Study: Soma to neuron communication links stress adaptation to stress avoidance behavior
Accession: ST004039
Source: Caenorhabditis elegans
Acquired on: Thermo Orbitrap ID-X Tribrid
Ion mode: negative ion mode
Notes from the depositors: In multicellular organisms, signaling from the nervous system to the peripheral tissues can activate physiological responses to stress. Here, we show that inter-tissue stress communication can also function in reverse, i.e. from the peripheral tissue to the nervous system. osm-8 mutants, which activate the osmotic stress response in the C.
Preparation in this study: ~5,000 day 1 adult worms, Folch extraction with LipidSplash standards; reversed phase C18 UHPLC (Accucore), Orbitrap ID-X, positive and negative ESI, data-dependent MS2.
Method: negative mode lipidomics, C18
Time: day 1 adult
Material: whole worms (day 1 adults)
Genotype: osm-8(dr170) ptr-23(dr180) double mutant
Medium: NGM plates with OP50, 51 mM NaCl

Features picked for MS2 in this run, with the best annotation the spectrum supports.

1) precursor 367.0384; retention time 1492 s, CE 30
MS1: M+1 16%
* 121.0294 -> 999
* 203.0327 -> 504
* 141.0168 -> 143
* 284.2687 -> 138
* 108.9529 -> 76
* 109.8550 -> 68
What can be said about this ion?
Unassigned.

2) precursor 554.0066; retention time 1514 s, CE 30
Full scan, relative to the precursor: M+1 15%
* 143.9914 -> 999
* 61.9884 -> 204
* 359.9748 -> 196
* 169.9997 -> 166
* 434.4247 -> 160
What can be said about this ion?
Not annotated.

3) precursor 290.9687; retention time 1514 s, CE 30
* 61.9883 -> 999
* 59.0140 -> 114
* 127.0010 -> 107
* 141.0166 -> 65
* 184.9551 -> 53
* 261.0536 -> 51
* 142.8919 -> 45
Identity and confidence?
Unknown.

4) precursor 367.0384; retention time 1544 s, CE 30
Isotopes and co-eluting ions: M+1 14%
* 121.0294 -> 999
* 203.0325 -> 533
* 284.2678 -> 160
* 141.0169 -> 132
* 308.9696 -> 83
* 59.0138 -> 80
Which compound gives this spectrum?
No confident match or formula.

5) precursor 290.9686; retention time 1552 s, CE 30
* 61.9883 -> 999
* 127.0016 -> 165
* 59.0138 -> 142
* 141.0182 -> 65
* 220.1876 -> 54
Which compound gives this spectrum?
Unknown.

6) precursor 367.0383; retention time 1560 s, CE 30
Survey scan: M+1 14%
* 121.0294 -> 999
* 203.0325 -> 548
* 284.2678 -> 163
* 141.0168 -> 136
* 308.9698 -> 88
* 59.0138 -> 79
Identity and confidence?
Unknown.

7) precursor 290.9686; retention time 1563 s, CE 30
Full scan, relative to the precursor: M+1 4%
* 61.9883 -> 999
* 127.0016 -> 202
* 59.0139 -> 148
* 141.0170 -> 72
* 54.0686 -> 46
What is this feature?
Unassigned.

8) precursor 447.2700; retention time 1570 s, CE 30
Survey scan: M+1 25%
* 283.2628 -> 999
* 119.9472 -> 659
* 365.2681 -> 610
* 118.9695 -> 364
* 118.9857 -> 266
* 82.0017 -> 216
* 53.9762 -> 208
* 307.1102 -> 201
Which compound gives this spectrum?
No confident match or formula.

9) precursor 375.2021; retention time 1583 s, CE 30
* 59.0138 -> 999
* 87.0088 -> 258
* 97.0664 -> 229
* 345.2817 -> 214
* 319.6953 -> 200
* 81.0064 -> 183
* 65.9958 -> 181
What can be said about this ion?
Ion formula C18H31O8-; adduct and structure open. Confidence 1.00.
Annotated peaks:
97.0664 C6H9O-
87.0088 C3H3O3-
59.0138 C2H3O2-

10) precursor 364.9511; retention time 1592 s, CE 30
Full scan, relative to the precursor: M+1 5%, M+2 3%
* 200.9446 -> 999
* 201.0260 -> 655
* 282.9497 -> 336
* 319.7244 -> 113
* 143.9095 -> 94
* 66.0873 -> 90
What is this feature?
Not annotated.

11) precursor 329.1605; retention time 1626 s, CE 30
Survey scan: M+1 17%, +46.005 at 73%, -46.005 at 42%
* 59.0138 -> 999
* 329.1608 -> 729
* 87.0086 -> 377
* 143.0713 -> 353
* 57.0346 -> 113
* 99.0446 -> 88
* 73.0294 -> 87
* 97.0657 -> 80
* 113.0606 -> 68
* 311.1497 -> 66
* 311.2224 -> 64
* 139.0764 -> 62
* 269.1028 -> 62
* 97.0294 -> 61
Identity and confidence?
Ion formula C16H25O7-; adduct and structure open. Confidence 0.98.
Annotated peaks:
329.1608 C16H25O7- precursor
311.1497 C16H23O6- (H2O lost)
269.1028 C13H17O6- (C3H8O lost)
143.0713 C7H11O3-
139.0764 C8H11O2-
113.0606 C6H9O2-
99.0446 C5H7O2-
97.0657 C6H9O-
97.0294 C5H5O2-
87.0086 C3H3O3-
73.0294 C3H5O2-
59.0138 C2H3O2-
57.0346 C3H5O-

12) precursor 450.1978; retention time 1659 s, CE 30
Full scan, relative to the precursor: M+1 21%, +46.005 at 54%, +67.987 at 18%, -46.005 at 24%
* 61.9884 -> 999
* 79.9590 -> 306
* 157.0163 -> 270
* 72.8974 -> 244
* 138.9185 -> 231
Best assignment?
No confident match or formula.

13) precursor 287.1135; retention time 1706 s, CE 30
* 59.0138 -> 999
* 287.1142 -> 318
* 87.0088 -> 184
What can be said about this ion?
Ion formula C13H19O7-; adduct and structure open. Confidence 0.96.
Annotated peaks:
287.1142 C13H19O7- precursor
87.0088 C3H3O3-
59.0138 C2H3O2-

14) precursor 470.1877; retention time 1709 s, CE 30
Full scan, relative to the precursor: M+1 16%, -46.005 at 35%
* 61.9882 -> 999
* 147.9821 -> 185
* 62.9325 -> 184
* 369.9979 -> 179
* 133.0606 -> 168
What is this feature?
Unknown.

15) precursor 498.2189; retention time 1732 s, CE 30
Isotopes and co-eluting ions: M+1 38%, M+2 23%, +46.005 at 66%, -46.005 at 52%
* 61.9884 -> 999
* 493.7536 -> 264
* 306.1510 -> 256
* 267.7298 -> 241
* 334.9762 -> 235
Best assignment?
No confident match or formula.

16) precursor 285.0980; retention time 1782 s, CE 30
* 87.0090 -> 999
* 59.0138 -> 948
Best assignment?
Ion formula C13H17O7-; adduct and structure open. Confidence 0.92.
Annotated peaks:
87.0090 C3H3O3-
59.0138 C2H3O2-

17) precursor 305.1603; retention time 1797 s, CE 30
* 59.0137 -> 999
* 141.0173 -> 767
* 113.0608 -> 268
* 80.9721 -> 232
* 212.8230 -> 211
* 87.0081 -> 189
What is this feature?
Ion formula C14H25O7-; adduct and structure open. Another ion of the same compound would help confirm this. Confidence 0.97.
Annotated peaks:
113.0608 C6H9O2-
87.0081 C3H3O3-
59.0137 C2H3O2-

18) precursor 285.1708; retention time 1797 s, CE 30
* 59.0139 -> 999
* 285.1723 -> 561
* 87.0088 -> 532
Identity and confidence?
Ion formula C15H25O5-; adduct and structure open. Confidence 0.93.
Annotated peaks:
285.1723 C15H25O5- precursor
87.0088 C3H3O3-
59.0139 C2H3O2-
